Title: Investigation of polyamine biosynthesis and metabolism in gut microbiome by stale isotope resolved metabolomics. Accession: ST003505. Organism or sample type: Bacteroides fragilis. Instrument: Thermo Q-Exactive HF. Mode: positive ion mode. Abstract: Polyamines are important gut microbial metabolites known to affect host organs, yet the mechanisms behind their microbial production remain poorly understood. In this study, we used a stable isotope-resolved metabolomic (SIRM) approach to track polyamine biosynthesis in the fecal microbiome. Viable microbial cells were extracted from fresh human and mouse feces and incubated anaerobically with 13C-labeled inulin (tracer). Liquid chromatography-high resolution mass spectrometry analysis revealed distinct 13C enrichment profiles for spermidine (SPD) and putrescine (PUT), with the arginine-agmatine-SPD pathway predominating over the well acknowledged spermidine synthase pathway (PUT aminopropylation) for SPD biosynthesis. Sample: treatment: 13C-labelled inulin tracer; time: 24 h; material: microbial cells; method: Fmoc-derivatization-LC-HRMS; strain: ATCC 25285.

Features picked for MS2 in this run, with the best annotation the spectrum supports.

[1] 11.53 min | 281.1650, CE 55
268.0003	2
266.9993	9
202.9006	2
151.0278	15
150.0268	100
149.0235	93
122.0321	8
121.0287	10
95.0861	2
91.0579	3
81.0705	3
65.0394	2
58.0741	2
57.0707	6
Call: No annotation.

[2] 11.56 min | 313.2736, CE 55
185.0298	18
179.0860	47
178.0779	39
171.0141	29
110.0603	21
95.0861	38	C7H11+
85.1018	22	C6H13+
81.0705	39	C6H9+
71.0863	48	C5H11+
69.0707	17	C5H9+
67.0550	19	C5H7+
57.0707	100	C4H9+
57.0343	36	C3H5O+
55.0550	22	C4H7+
Call: Ion formula C19H37O3+; adduct and structure open. Estimated probability 0.98.

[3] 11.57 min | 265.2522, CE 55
224.2010	77
180.0891	33
165.0701	30
139.0631	30
107.0860	31	C8H11+
97.1018	33	C7H13+
95.0860	61	C7H11+
93.0704	46	C7H9+
83.0861	44	C6H11+
81.0705	75	C6H9+
79.0550	30	C6H7+
69.0706	100	C5H9+
67.0550	64	C5H7+
55.0551	58	C4H7+
Call: Ion formula C18H33O+; adduct and structure open. Estimated probability 1.00.

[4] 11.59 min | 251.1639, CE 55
251.1641	100	C15H23O3+ (precursor)
166.0626	51	C9H10O3+•
165.0550	21	C9H9O3+ loss of C6H14
153.0547	97	C8H9O3+ loss of C7H14
135.0444	17	C8H7O2+
125.0599	43	C7H9O2+
121.0650	17	C8H9O+
105.0703	13	C8H9+
93.0704	14	C7H9+
91.0548	22	C7H7+
79.0550	18	C6H7+
69.0706	17	C5H9+
67.0549	28	C5H7+
55.0550	13	C4H7+
Call: C15H23O3+; most likely C15H22O3 as [M+H]+. No structure assigned. Estimated probability 0.97.

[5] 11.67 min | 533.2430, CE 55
304.8661	1
180.0890	6
179.0857	100	C14H11+
178.0778	38	C14H10+•
98.0606	5	C5H8NO+
72.0815	11	C4H10N+
55.0550	2
Call: Ion formula C34H33N2O4+; adduct and structure open. Estimated probability 0.93.

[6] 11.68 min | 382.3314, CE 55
304.8805	69
179.0862	50
178.0779	44
115.0869	46
109.1015	39	C8H13+
95.0860	87	C7H11+
93.0704	36	C7H9+
83.0861	51	C6H11+
81.0705	100	C6H9+
70.0659	55
69.0706	98	C5H9+
67.0550	44	C5H7+
57.0707	31	C4H9+
55.0550	82	C4H7+
Call: Ion formula C23H44NO3+; adduct and structure open. Estimated probability 0.99.

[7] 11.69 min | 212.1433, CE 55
212.1434	100	C15H18N+ (precursor)
193.0650	9
184.0837	6
183.0806	14
178.0777	6
170.0966	39	C12H12N+ loss of C3H6
169.0887	15	C12H11N+•
166.0733	16
165.0701	36
153.0699	5	C12H9+ loss of C3H9N
135.1044	20	C9H13N+•
120.0811	93	C8H10N+ loss of C7H8
93.0578	12	C6H7N+•
92.0500	16	C6H6N+
Call: C15H18N+; most likely C15H17N as [M+H]+. No structure assigned. Likely class: Benzene and substituted derivatives. Estimated probability 1.00.
Ranked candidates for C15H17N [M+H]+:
  N-phenyl-4-propan-2-ylaniline, CC(C)c1ccc(Nc2ccccc2)cc1, p=44%
  other, p=56%

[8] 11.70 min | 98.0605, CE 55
98.0605	30	C5H8NO+ (precursor)
81.0454	2
74.8830	2
73.0128	2
70.0658	7	C4H8N+ loss of CO
66.0260	2
58.9936	2
56.9656	7
56.0584	5
56.0503	2
56.0139	52	C2H2NO+ loss of C3H6
55.0550	100	C4H7+ loss of HNCO
55.0187	9	C3H3O+ loss of C2H5N
53.0394	4	C4H5+ loss of CH3NO
Call: Ion formula C5H8NO+; adduct and structure open. Estimated probability 1.00.

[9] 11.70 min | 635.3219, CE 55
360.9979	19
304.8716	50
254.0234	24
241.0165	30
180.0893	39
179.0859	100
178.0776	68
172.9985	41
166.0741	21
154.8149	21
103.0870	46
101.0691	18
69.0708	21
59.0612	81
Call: No annotation.

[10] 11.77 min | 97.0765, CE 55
97.0766	55	C5H9N2+ (precursor)
82.0532	2
80.0502	5	C5H6N+ loss of NH3
72.9378	4
70.0659	12	C4H8N+ loss of HCN
69.0342	2
56.9657	6
56.9431	3
56.0503	13	C3H6N+ loss of C2H3N
56.0139	56
55.0551	100	C4H7+ loss of CH2N2
55.0187	9
54.0347	2
53.0394	4
Call: Ion formula C5H9N2+; adduct and structure open. Estimated probability 1.00.

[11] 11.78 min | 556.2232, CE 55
304.8665	1
202.1464	2
180.0891	7
179.0858	100
178.0779	59	C9H9FN3+
177.0702	1
112.0873	3
95.0609	9	C5H7N2+
Call: Level 4: C25H27F2N9O4 | [M+H]+.

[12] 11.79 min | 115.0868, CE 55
115.0870	44	C5H11N2O+ (precursor)
99.0637	4
98.0606	100	C5H8NO+ loss of NH3
91.8845	3
79.0550	4
72.0815	36	C4H10N+ loss of HNCO
70.0659	8	C4H8N+ loss of CH3NO
56.0582	3
56.0140	11	C2H2NO+ loss of C3H9N
55.0551	58	C4H7+ loss of CH4N2O
Call: C5H11N2O+; most likely C5H10N2O as [M+H]+. No structure assigned. Estimated probability 0.91.
Ranked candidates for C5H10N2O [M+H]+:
  pyrrolidine-1-carboxamide, NC(=O)N1CCCC1, p=43%
  1,3-diazepan-2-one, O=C1NCCCCN1, p=4%
  other, p=53%

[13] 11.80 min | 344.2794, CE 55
179.0859	47
178.0783	22
121.1014	19	C9H13+
107.0861	21	C8H11+
97.1018	21	C7H13+
95.0861	25	C7H11+
93.0705	28	C7H9+
83.0862	32	C6H11+
81.0705	33	C6H9+
79.0548	23	C6H7+
76.0400	100	C2H6NO2+
69.0706	44	C5H9+
57.0707	18	C4H9+
55.0551	35	C4H7+
Call: Ion formula C19H38NO4+; adduct and structure open. Estimated probability 1.00.

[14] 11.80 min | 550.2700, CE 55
454.2274	2
437.0879	2
304.8782	11
266.0574	2
180.0889	10
179.0857	100	C14H11+
178.0778	30	C14H10+•
173.0031	2
98.0605	4	C5H8NO+
78.0266	2
72.0816	13	C4H10N+
Call: Ion formula C34H36N3O4+; adduct and structure open. This ion alone may not settle the call. Estimated probability 0.91.

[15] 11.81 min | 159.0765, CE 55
131.9745	25
117.9601	27
115.9654	17
98.0607	82	C5H8NO+ loss of CH3NO2
76.9337	44
74.0244	20	C2H4NO2+ loss of C4H7NO
72.0815	44	C4H10N+ loss of C2HNO3
70.0658	24	C4H8N+ loss of C2H3NO3
56.0140	15	C2H2NO+
55.0551	100	C4H7+
Call: Ion formula C6H11N2O3+; adduct and structure open. Estimated probability 0.98.

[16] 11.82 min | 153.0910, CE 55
153.0913	15	C9H13O2+ (precursor)
135.0806	43	C9H11O+ loss of H2O
125.0965	12	C8H13O+ loss of CO
117.0702	18	C9H9+ loss of 2 H2O
111.0809	47	C7H11O+ loss of C2H2O
109.0653	50	C7H9O+ loss of C2H4O
107.0860	47	C8H11+ loss of CH2O2
93.0705	78	C7H9+ loss of C2H4O2
91.0548	37	C7H7+ loss of C2H6O2
81.0705	50	C6H9+ loss of C3H4O2
79.0549	100	C6H7+ loss of C3H6O2
67.0550	19	C5H7+ loss of C4H6O2
55.0550	19	C4H7+ loss of C5H6O2
55.0187	16	C3H3O+ loss of C6H10O
Call: Ion formula C9H13O2+; adduct and structure open. Estimated probability 1.00.

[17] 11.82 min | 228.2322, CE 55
228.2324	100	C14H30NO+ (precursor)
202.2018	20
116.1075	17	C6H14NO+
102.0918	47	C5H12NO+
95.0861	8	C7H11+
88.0763	79	C4H10NO+
83.0861	9	C6H11+
74.0607	23	C3H8NO+
71.0863	17	C5H11+
71.0499	7	C4H7O+
69.0706	19	C5H9+
67.0549	8	C5H7+
57.0707	50	C4H9+
55.0550	10	C4H7+
Call: Tetradecanamide, CCCCCCCCCCCCCC(N)=O or a close isomer (C14H29NO, [M+H]+). Estimated probability 0.91.
Ranked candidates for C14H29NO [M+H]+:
  Tetradecanamide, CCCCCCCCCCCCCC(N)=O, p=91%
  other, p=9%

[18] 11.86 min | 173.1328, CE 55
173.1328	8	C13H17+ (precursor)
144.0809	6
132.0811	7
131.0857	56	C10H11+ loss of C3H6
110.1049	10
109.1016	57	C8H13+ loss of C5H4
103.0329	7
95.0861	10	C7H11+ loss of C6H6
91.0547	15	C7H7+ loss of C6H10
83.0861	9	C6H11+ loss of C7H6
81.0705	21	C6H9+ loss of C7H8
68.0583	10
67.0550	100	C5H7+
55.0550	16	C4H7+
Call: Ion formula C13H17+; adduct and structure open. Estimated probability 0.99.

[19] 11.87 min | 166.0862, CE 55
139.9881	2
133.9749	2
121.0845	3
120.0811	100	C8H10N+ loss of CH2O2
116.9723	14
115.9645	8
107.0496	3
106.0734	2
105.0703	64	C8H9+ loss of CH3NO2
103.0547	21	C8H7+ loss of CH5NO2
95.0496	3
93.0706	4	C7H9+ loss of C2H3NO2
84.9603	3
79.0549	8	C6H7+ loss of C3H5NO2
Call: C9H12NO2+; most likely C9H11NO2 as [M+H]+. No structure assigned. Estimated probability 0.77.

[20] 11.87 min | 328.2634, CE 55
328.2636	100	C22H34NO+ (precursor)
185.1325	20	C14H17+
173.1327	40	C13H17+
159.1170	45	C12H15+
145.1013	8	C11H13+
143.0857	19	C11H11+
142.1225	7	C8H16NO+
133.1014	43	C10H13+
131.0858	32	C10H11+
117.0702	38	C9H9+
81.0705	7	C6H9+
74.0608	11	C3H8NO+
72.0451	10	C3H6NO+
69.0706	9	C5H9+
Call: C22H34NO+; most likely C22H33NO as [M+H]+. No structure assigned. Estimated probability 0.93.
